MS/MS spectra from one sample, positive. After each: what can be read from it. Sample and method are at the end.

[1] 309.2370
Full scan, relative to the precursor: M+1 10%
59.049 9 C3H7O+
84.080 10 C5H10N+
84.083 2
102.091 5 C5H12NO+
142.122 13 C8H16NO+
160.133 100 C8H18NO2+
257.875 5
Annotation: Likely formula C14H32N2O5 ([M+H]+, ion C14H33N2O5+). Likely class: Organonitrogen compounds. (p = 0.96). It comes off at 6.8 min. Collision energy 35.
Ranked candidates for C14H32N2O5 [M+H]+: CC(O)CN(CC[N+]([O-])(CC(C)O)CC(C)O)CC(C)O (in silico): 12% | CC(O)CN(CCN(CC(C)O)CC(O)CO)CC(C)O (in silico): 6% | something else: 82%

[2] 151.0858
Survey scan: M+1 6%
56.049 4 C3H6N+
66.059 1
67.028 1 C3H3N2+
68.049 5 C4H6N+
83.060 4 C4H7N2+
89.059 3
95.060 14 C5H7N2+
123.055 5 C6H7N2O+
123.091 5 C7H11N2+
133.076 6 C8H9N2+
151.086 100 C8H11N2O+ precursor
Annotation: Ion formula C8H11N2O+; adduct and structure open. (p = 1.00). It comes off at 6.8 min. Collision energy 35.

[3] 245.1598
84.044 33 C4H6NO+
85.039 100 C3H5N2O+
86.096 28 C5H12N+
121.065 19 C8H9O+
126.009 19
154.093 20
Annotation: Ion formula C10H21N4O3+; adduct and structure open. (p = 0.98). It comes off at 6.8 min. Collision energy 35.

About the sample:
Sample origin: Homo sapiens
Mass spectrometer: Obitrap ID-X Tribrid
Method: HILIC, positive ESI, metabolomics
Decomposition stage: Skeletonised
Time: 834 days post-mortem
Material: tibial bone
Clinical group: deceased body donor
Dataset: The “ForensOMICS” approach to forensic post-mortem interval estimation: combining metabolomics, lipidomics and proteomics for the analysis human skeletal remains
